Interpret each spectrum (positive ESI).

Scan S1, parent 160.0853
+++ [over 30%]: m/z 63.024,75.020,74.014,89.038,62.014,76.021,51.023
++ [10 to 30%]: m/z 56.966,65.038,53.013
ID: C9H10N3+; most likely C9H9N3 as [M+H]+. No structure assigned. Estimated probability 0.96. RT 52 s.
Peak formulas, by exact mass: 51.023 = C4H3+ (C5H7N3 lost); 53.013 = C2HN2+ (C7H9N lost); 63.024 = C5H3+ (C4H7N3 lost); 65.038 = C5H5+ (C4H5N3 lost); 89.038 = C7H5+ (C2H5N3 lost)

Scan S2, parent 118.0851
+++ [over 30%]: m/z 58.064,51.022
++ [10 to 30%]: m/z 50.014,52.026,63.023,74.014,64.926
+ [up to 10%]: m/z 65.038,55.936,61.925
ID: Composition C5H12NO2+; not identified further. Estimated probability 0.96. RT 90 s.
Peak formulas, by exact mass: 51.022 = C4H3+ (CH9NO2 lost); 58.064 = C3H8N+ (C2H4O2 lost); 65.038 = C5H5+ (2 H2O + NH3 lost)

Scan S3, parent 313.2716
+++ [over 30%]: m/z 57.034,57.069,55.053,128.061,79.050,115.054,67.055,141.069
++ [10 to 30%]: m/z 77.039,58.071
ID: Composition C19H37O3+; not identified further. Estimated probability 1.00. RT 169 s.
Peak formulas, by exact mass: 55.053 = C4H7+; 57.034 = C3H5O+; 57.069 = C4H9+; 67.055 = C5H7+; 77.039 = C6H5+
Ranked candidates for C19H36O3 [M+H]+: Glycidyl Palmitate, CCCCCCCCCCCCCCCC(=O)OCC1CO1 (0.09); none of these (0.91)

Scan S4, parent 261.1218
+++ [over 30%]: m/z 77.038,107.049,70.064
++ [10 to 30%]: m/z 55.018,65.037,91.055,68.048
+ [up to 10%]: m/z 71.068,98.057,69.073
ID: cyclo(tyrosyl-prolyl), O=C1NC(Cc2ccc(O)cc2)C(=O)N2CCCC12 or a close isomer (C14H16N2O3, [M+H]+). Class: Carboxylic acids and derivatives. Estimated probability 0.91. RT 60 s.
Peak formulas, by exact mass: 55.018 = C3H3O+; 65.037 = C5H5+ (C9H12N2O3 lost); 68.048 = C4H6N+ (C10H11NO3 lost); 70.064 = C4H8N+ (C10H9NO3 lost); 77.038 = C6H5+ (C8H12N2O3 lost); 91.055 = C7H7+ (C7H10N2O3 lost); 107.049 = C7H7O+ (C7H10N2O2 lost)
Ranked candidates for C14H16N2O3 [M+H]+: cyclo(tyrosyl-prolyl), O=C1NC(Cc2ccc(O)cc2)C(=O)N2CCCC12 (0.91); none of these (0.09)

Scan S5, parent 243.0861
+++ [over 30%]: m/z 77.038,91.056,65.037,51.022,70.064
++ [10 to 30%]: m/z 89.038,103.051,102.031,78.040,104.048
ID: Best structure, with high confidence: lumichrome, Cc1cc2nc3[nH]c(=O)[nH]c(=O)c3nc2cc1C (C12H10N4O2, [M+H]+). Class: Pteridines and derivatives. Estimated probability 0.96. RT 82 s.
Peak formulas, by exact mass: 51.022 = C4H3+ (C8H8N4O2 lost); 77.038 = C6H5+ phenyl; 89.038 = C7H5+ (C5H6N4O2 lost); 104.048 = C7H6N+ (C5H5N3O2 lost)
Ranked candidates for C12H10N4O2 [M+H]+: lumichrome, Cc1cc2nc3[nH]c(=O)[nH]c(=O)c3nc2cc1C (0.96); none of these (0.04)

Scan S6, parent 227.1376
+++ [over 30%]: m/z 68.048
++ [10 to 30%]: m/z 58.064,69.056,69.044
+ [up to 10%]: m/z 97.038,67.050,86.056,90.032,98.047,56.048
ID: C11H19N2O3+; most likely C11H18N2O3 as [M+H]+. No structure assigned. Estimated probability 0.94. RT 61 s.
Peak formulas, by exact mass: 56.048 = C3H6N+ (C8H13NO3 lost); 58.064 = C3H8N+ (C8H11NO3 lost); 68.048 = C4H6N+ (C7H13NO3 lost); 69.044 = C3H5N2+ (C8H14O3 lost); 90.032 = C6H4N+ (C5H15NO3 lost); 97.038 = C4H5N2O+ (C7H14O2 lost)
Ranked candidates for C11H18N2O3 [M+H]+: CC(C)CC1NC(=O)C2C(O)CCN2C1=O (0.10); cyclo(L-Leu-L-4-Hyp), CC(C)CC1NC(=O)C2CC(O)CN2C1=O (0.09); CCC(C)C1NC(=O)C2C(O)CCN2C1=O (0.06); CCC(C)C1NC(=O)C2CC(O)CN2C1=O (0.04); none of these (0.71)

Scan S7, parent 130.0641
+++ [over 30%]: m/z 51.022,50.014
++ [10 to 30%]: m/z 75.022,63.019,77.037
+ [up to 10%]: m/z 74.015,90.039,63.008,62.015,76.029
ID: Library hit: Quinoline; C9H7N; [M+H]+; c1cnc2ccccc2c1. A positional isomer or stereoisomer could give the same spectrum. Belongs to Quinolines and derivatives. RT 83 s.
Peak formulas, by exact mass: 51.022 = C4H3+ (C5H5N lost); 77.037 = C6H5+ phenyl

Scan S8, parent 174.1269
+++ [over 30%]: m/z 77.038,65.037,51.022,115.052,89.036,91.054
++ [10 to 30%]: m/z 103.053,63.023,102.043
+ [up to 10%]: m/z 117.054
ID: Composition C12H16N+; not identified further. Estimated probability 1.00. RT 150 s.
Peak formulas, by exact mass: 51.022 = C4H3+ (C8H13N lost); 63.023 = C5H3+ (C7H13N lost); 65.037 = C5H5+ (C7H11N lost); 77.038 = C6H5+ (C6H11N lost); 91.054 = C7H7+ (C5H9N lost); 103.053 = C8H7+ (C4H9N lost)

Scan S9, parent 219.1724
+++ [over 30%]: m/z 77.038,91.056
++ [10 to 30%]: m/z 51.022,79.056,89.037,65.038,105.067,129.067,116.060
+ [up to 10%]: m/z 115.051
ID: Composition C15H23O+; not identified further. Estimated probability 0.99. RT 109 s.
Peak formulas, by exact mass: 51.022 = C4H3+ (C11H20O lost); 65.038 = C5H5+ (C10H18O lost); 77.038 = C6H5+ (C9H18O lost); 79.056 = C6H7+ (C9H16O lost); 89.037 = C7H5+ (C8H18O lost); 91.056 = C7H7+ (C8H16O lost)

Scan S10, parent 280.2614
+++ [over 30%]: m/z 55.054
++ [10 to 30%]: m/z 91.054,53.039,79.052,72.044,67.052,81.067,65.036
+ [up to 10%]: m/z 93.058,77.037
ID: C18H34NO+; most likely C18H33NO as [M+H]+. No structure assigned. Estimated probability 0.95. RT 172 s.
Peak formulas, by exact mass: 53.039 = C4H5+; 55.054 = C4H7+; 72.044 = C3H6NO+; 77.037 = C6H5+; 91.054 = C7H7+ (C11H27NO lost)

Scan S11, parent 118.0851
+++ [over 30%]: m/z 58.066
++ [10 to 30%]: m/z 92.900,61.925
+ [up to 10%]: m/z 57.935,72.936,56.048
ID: Composition C5H12NO2+; not identified further. Estimated probability 0.93. RT 13 s.
Peak formulas, by exact mass: 56.048 = C3H6N+ (C2H6O2 lost); 58.066 = C3H8N+ (C2H4O2 lost)

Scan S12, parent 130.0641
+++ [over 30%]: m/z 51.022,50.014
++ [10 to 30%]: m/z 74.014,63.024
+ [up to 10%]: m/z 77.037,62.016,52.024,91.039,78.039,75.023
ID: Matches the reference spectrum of Quinoline. Formula C9H7N, ion [M+H]+, structure c12ccccc1nccc2. Belongs to Quinolines and derivatives. RT 82 s.
Peak formulas, by exact mass: 51.022 = C4H3+ (C5H5N lost); 63.024 = C5H3+ (C4H5N lost); 77.037 = C6H5+ phenyl

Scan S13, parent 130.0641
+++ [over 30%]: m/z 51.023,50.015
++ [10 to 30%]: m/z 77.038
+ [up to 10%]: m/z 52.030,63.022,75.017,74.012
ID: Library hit: Quinoline; C9H7N; [M+H]+; c1ccc2ncccc2c1. Stereochemistry is not determined. Class: Organoheterocyclic compounds / Quinolines and derivatives. RT 77 s.
Peak formulas, by exact mass: 51.023 = C4H3+ (C5H5N lost); 63.022 = C5H3+ (C4H5N lost); 77.038 = C6H5+ phenyl

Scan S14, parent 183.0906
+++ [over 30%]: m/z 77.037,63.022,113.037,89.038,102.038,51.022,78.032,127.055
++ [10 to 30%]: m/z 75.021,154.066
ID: Composition C12H11N2+; not identified further. Estimated probability 1.00. RT 106 s.
Peak formulas, by exact mass: 51.022 = C4H3+ (C8H8N2 lost); 63.022 = C5H3+ (C7H8N2 lost); 77.037 = C6H5+ (C6H6N2 lost); 89.038 = C7H5+ (C5H6N2 lost); 113.037 = C9H5+ (C3H6N2 lost); 127.055 = C10H7+ (C2H4N2 lost); 154.066 = C11H8N+ (CH3N lost)

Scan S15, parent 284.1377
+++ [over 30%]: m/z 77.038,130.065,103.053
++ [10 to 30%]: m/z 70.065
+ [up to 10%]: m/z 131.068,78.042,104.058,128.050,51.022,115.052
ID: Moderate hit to cyclo(L-Trp-L-Pro), O=C1NC(Cc2c[nH]c3ccccc23)C(=O)N2CCCC12; C16H17N3O2 as [M+H]+. The formula is firmer than the structure. Compound class: Organic acids and derivatives / Carboxylic acids and derivatives. RT 81 s.
Peak formulas, by exact mass: 51.022 = C4H3+; 70.065 = C4H8N+; 77.038 = C6H5+; 103.053 = C8H7+ (C8H11N3O2 lost); 128.050 = C9H6N+ (C7H12N2O2 lost); 130.065 = C9H8N+ (C7H10N2O2 lost)

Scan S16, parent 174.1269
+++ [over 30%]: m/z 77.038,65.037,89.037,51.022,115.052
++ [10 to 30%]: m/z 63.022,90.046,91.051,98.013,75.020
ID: Composition C12H16N+; not identified further. Estimated probability 1.00. RT 151 s.
Peak formulas, by exact mass: 51.022 = C4H3+ (C8H13N lost); 63.022 = C5H3+ (C7H13N lost); 65.037 = C5H5+ (C7H11N lost); 77.038 = C6H5+ (C6H11N lost); 89.037 = C7H5+ (C5H11N lost)

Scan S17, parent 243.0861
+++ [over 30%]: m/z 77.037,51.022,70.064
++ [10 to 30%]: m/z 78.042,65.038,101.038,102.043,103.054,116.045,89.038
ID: [M+H]+ of C12H10N4O2. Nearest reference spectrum lumichrome, Cc1cc2nc3nc(O)nc(O)c3nc2cc1C; the fit is partial, so an isomer is as likely. Class: Pteridines and derivatives. RT 82 s.
Peak formulas, by exact mass: 51.022 = C4H3+ (C8H8N4O2 lost); 65.038 = C5H5+ (C7H6N4O2 lost); 77.037 = C6H5+ (C6H6N4O2 lost); 89.038 = C7H5+ (C5H6N4O2 lost); 101.038 = C8H5+ (C4H6N4O2 lost); 103.054 = C8H7+ (C4H4N4O2 lost); 116.045 = C3H6N3O2+ (C9H5N lost)

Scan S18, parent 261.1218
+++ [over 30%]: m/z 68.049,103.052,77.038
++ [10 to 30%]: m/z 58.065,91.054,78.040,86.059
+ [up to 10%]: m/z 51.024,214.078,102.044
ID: C14H17N2O3+; most likely C14H16N2O3 as [M+H]+. No structure assigned. Class: Carboxylic acids and derivatives. Estimated probability 0.98. RT 64 s.
Peak formulas, by exact mass: 51.024 = C4H3+; 58.065 = C3H8N+; 68.049 = C4H6N+ (C10H11NO3 lost); 77.038 = C6H5+ (C8H12N2O3 lost); 86.059 = C4H8NO+ (C10H9NO2 lost); 91.054 = C7H7+ (C7H10N2O3 lost)
Ranked candidates for C14H16N2O3 [M+H]+: cyclo(Phe-4-Hyp), O=C1C(Cc2ccccc2)N=C(O)C2CC(O)CN12 (0.34); cyclo(-L-Phe-D-6-Hyp), O=C1C(Cc2ccccc2)N=C(O)C2(O)CCCN12 (0.07); CC12CCC(=O)N1C(Cc1ccccc1)C(=O)N2O (0.06); O=C1NC(Cc2ccccc2)C(=O)N2CCC(O)C12 (0.05); none of these (0.48)

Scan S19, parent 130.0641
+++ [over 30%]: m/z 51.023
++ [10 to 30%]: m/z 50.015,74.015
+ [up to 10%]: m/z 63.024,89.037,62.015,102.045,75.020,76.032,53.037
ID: Quinoline, C9H7N, [M+H]+, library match (level 2). SMILES c1ccnc2ccccc12 Stereochemistry is not determined. (Organoheterocyclic compounds > Quinolines and derivatives) Possibly an in-source product of S15. RT 81 s.
Peak formulas, by exact mass: 51.023 = C4H3+ (C5H5N lost); 63.024 = C5H3+ (C4H5N lost)

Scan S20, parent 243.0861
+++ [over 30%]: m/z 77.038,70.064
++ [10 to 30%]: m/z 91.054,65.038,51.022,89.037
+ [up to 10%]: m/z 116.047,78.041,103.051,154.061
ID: C12H10N4O2, [M+H]+: lumichrome or an isomer (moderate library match). c12cc(C)c(C)cc1nc1c(O)nc(O)nc1n2. (Organoheterocyclic compounds > Pteridines and derivatives). RT 83 s.
Peak formulas, by exact mass: 51.022 = C4H3+ (C8H8N4O2 lost); 65.038 = C5H5+ (C7H6N4O2 lost); 77.038 = C6H5+ (C6H6N4O2 lost); 89.037 = C7H5+ (C5H6N4O2 lost); 91.054 = C7H7+ (C5H4N4O2 lost)

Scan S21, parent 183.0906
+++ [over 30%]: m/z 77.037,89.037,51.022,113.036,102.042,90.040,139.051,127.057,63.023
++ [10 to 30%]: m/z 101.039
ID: C12H11N2+; most likely C12H10N2 as [M+H]+. No structure assigned. Estimated probability 0.97. RT 107 s.
Peak formulas, by exact mass: 51.022 = C4H3+ (C8H8N2 lost); 63.023 = C5H3+ (C7H8N2 lost); 77.037 = C6H5+ (C6H6N2 lost); 89.037 = C7H5+ (C5H6N2 lost); 101.039 = C8H5+ (C4H6N2 lost)
Ranked candidates for C12H10N2 [M+H]+: 5,10-dihydrophenazine, c1ccc2c(c1)Nc1ccccc1N2 (0.07); 9H-carbazol-3-amine, Nc1ccc2[nH]c3ccccc3c2c1 (0.05); none of these (0.88)

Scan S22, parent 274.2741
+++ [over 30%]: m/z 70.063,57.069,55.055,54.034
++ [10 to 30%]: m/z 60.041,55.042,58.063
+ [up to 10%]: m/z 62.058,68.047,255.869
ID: Level 3: C16H35NO2 | [M+H]+ | Lauryldiethanolamine or isomer | CCCCCCCCCCCCN(CCO)CCO The spectrum does not place double bonds or branches. RT 119 s.
Peak formulas, by exact mass: 55.055 = C4H7+; 57.069 = C4H9+; 58.063 = C3H8N+; 70.063 = C4H8N+

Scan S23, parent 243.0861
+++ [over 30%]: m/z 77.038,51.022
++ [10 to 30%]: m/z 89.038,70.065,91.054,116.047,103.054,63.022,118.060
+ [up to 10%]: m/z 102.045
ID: Level 3: C12H10N4O2 | [M+H]+ | lumichrome or isomer | n1c(O)nc2nc3cc(C)c(C)cc3nc2c1O. Compound class: Pteridines and derivatives. RT 81 s.
Peak formulas, by exact mass: 51.022 = C4H3+ (C8H8N4O2 lost); 63.022 = C5H3+ (C7H8N4O2 lost); 77.038 = C6H5+ (C6H6N4O2 lost); 89.038 = C7H5+ (C5H6N4O2 lost); 91.054 = C7H7+ (C5H4N4O2 lost); 103.054 = C8H7+ (C4H4N4O2 lost)

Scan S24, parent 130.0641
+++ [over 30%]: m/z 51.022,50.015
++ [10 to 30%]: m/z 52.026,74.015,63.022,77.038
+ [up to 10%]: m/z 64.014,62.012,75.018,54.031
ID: Quinoline, C9H7N, [M+H]+, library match (level 2). SMILES c1ccc2ncccc2c1. Belongs to Organoheterocyclic compounds > Quinolines and derivatives. RT 76 s.
Peak formulas, by exact mass: 51.022 = C4H3+ (C5H5N lost); 63.022 = C5H3+ (C4H5N lost); 77.038 = C6H5+ phenyl

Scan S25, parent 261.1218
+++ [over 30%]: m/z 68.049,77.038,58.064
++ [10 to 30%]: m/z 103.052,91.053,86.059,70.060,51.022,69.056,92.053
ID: C14H17N2O3+; most likely C14H16N2O3 as [M+H]+. No structure assigned. Class: Carboxylic acids and derivatives. Estimated probability 0.98. RT 64 s.
Peak formulas, by exact mass: 51.022 = C4H3+; 58.064 = C3H8N+; 68.049 = C4H6N+ (C10H11NO3 lost); 77.038 = C6H5+ (C8H12N2O3 lost); 86.059 = C4H8NO+ (C10H9NO2 lost); 91.053 = C7H7+ (C7H10N2O3 lost)
Ranked candidates for C14H16N2O3 [M+H]+: cyclo(Phe-4-Hyp), O=C1C(Cc2ccccc2)N=C(O)C2CC(O)CN12 (0.34); cyclo(-L-Phe-D-6-Hyp), O=C1C(Cc2ccccc2)N=C(O)C2(O)CCCN12 (0.07); CC12CCC(=O)N1C(Cc1ccccc1)C(=O)N2O (0.06); O=C1NC(Cc2ccccc2)C(=O)N2CCC(O)C12 (0.05); none of these (0.48)

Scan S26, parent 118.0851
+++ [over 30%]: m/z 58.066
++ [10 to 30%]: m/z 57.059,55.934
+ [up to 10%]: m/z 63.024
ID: Composition C5H12NO2+; not identified further. Class: Carboxylic acids and derivatives. Estimated probability 1.00. RT 15 s.
Peak formulas, by exact mass: 58.066 = C3H8N+ (C2H4O2 lost)

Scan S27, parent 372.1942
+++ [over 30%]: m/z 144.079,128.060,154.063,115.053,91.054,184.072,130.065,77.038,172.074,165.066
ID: Not annotated. RT 131 s.

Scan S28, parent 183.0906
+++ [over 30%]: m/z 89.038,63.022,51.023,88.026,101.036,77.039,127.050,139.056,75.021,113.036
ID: C12H11N2+; most likely C12H10N2 as [M+H]+. No structure assigned. Estimated probability 0.98. RT 104 s.
Peak formulas, by exact mass: 51.023 = C4H3+ (C8H8N2 lost); 63.022 = C5H3+ (C7H8N2 lost); 77.039 = C6H5+ (C6H6N2 lost); 89.038 = C7H5+ (C5H6N2 lost)
Ranked candidates for C12H10N2 [M+H]+: 5,10-dihydrophenazine, c1ccc2c(c1)Nc1ccccc1N2 (0.07); 9H-carbazol-3-amine, Nc1ccc2[nH]c3ccccc3c2c1 (0.05); none of these (0.88)

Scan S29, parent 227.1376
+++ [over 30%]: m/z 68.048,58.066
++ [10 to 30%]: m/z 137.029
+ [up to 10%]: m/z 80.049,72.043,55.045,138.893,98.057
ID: C11H19N2O3+; most likely C11H18N2O3 as [M+H]+. No structure assigned. Estimated probability 0.94. RT 63 s.
Peak formulas, by exact mass: 58.066 = C3H8N+ (C8H11NO3 lost); 68.048 = C4H6N+ (C7H13NO3 lost); 72.043 = C3H6NO+ (C8H13NO2 lost); 80.049 = C5H6N+ (C6H13NO3 lost)
Ranked candidates for C11H18N2O3 [M+H]+: CC(C)CC1NC(=O)C2C(O)CCN2C1=O (0.10); cyclo(L-Leu-L-4-Hyp), CC(C)CC1NC(=O)C2CC(O)CN2C1=O (0.09); CCC(C)C1NC(=O)C2C(O)CCN2C1=O (0.06); CCC(C)C1NC(=O)C2CC(O)CN2C1=O (0.04); none of these (0.71)

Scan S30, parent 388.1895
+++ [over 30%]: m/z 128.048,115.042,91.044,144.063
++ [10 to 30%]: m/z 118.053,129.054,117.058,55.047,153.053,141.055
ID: No confident match or formula. RT 142 s.

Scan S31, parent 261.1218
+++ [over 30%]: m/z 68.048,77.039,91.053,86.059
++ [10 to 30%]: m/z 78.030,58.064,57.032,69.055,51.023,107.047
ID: C14H17N2O3+; most likely C14H16N2O3 as [M+H]+. No structure assigned. Class: Carboxylic acids and derivatives. Estimated probability 0.95. RT 65 s.
Peak formulas, by exact mass: 51.023 = C4H3+; 58.064 = C3H8N+; 68.048 = C4H6N+ (C10H11NO3 lost); 77.039 = C6H5+ (C8H12N2O3 lost); 86.059 = C4H8NO+ (C10H9NO2 lost); 91.053 = C7H7+ (C7H10N2O3 lost); 107.047 = C7H7O+ (C7H10N2O2 lost)
Ranked candidates for C14H16N2O3 [M+H]+: cyclo(Phe-4-Hyp), O=C1C(Cc2ccccc2)N=C(O)C2CC(O)CN12 (0.33); cyclo(-L-Phe-D-6-Hyp), O=C1C(Cc2ccccc2)N=C(O)C2(O)CCCN12 (0.07); CC12CCC(=O)N1C(Cc1ccccc1)C(=O)N2O (0.06); O=C1NC(Cc2ccccc2)C(=O)N2CCC(O)C12 (0.05); none of these (0.49)

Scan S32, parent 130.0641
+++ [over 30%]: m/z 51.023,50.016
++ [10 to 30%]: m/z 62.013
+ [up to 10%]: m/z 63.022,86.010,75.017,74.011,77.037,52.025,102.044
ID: Level 2: Quinoline | C9H7N | [M+H]+ | c1ccc2ncccc2c1. Belongs to Organoheterocyclic compounds > Quinolines and derivatives. RT 82 s.
Peak formulas, by exact mass: 51.023 = C4H3+ (C5H5N lost); 63.022 = C5H3+ (C4H5N lost); 77.037 = C6H5+ phenyl

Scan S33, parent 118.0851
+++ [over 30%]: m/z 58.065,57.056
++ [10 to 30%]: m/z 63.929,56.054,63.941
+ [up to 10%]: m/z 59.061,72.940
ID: Composition C5H12NO2+; not identified further. Estimated probability 0.95. RT 17 s.
Peak formulas, by exact mass: 58.065 = C3H8N+ (C2H4O2 lost)

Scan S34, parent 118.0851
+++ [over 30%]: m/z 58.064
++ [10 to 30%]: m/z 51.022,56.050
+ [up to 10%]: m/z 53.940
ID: Composition C5H12NO2+; not identified further. Estimated probability 0.91. RT 11 s.
Peak formulas, by exact mass: 51.022 = C4H3+ (CH9NO2 lost); 56.050 = C3H6N+ (C2H6O2 lost); 58.064 = C3H8N+ (C2H4O2 lost)

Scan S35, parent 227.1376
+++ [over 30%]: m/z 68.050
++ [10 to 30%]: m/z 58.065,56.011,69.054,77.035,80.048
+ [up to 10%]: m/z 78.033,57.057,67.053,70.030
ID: C11H19N2O3+; most likely C11H18N2O3 as [M+H]+. No structure assigned. Estimated probability 0.92. RT 61 s.
Peak formulas, by exact mass: 58.065 = C3H8N+ (C8H11NO3 lost); 67.053 = C5H7+ (C6H12N2O3 lost); 68.050 = C4H6N+ (C7H13NO3 lost); 78.033 = C5H4N+ (C6H15NO3 lost); 80.048 = C5H6N+ (C6H13NO3 lost)
Ranked candidates for C11H18N2O3 [M+H]+: CC(C)CC1NC(=O)C2C(O)CCN2C1=O (0.10); cyclo(L-Leu-L-4-Hyp), CC(C)CC1NC(=O)C2CC(O)CN2C1=O (0.09); CCC(C)C1NC(=O)C2C(O)CCN2C1=O (0.06); CCC(C)C1NC(=O)C2CC(O)CN2C1=O (0.04); none of these (0.71)

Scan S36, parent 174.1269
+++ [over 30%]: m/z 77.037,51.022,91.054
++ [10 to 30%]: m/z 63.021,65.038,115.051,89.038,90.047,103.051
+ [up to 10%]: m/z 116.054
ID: Composition C12H16N+; not identified further. Estimated probability 1.00. RT 152 s.
Peak formulas, by exact mass: 51.022 = C4H3+ (C8H13N lost); 63.021 = C5H3+ (C7H13N lost); 65.038 = C5H5+ (C7H11N lost); 77.037 = C6H5+ (C6H11N lost); 89.038 = C7H5+ (C5H11N lost); 91.054 = C7H7+ (C5H9N lost)

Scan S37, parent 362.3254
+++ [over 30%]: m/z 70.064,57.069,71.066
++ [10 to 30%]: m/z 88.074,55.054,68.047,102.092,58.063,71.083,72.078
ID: C20H44NO4+; most likely C20H43NO4 as [M+H]+. No structure assigned. Class: Organonitrogen compounds. Estimated probability 0.91. RT 119 s.
Peak formulas, by exact mass: 55.054 = C4H7+; 57.069 = C4H9+; 70.064 = C4H8N+; 102.092 = C5H12NO+
Ranked candidates for C20H43NO4 [M+H]+: CCCCCCCCCCCCN(CCOCCO)CCOCCO (0.22); CCCCCCCCCCCCOCCOCCN(CCO)CCO (in silico) (0.05); none of these (0.73)

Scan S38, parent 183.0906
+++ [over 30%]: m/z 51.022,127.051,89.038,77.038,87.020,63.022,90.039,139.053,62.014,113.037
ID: C12H11N2+; most likely C12H10N2 as [M+H]+. No structure assigned. Estimated probability 0.95. RT 105 s.
Peak formulas, by exact mass: 51.022 = C4H3+ (C8H8N2 lost); 63.022 = C5H3+ (C7H8N2 lost); 77.038 = C6H5+ (C6H6N2 lost); 89.038 = C7H5+ (C5H6N2 lost); 113.037 = C9H5+ (C3H6N2 lost); 139.053 = C11H7+ (CH4N2 lost)

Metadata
Organism: Antarctic bacteria
Mass spectrometer: Agilent QTOF
Preparation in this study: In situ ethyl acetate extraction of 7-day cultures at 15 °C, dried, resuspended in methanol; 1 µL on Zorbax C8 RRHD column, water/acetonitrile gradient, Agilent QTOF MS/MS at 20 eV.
Medium: CGA
Data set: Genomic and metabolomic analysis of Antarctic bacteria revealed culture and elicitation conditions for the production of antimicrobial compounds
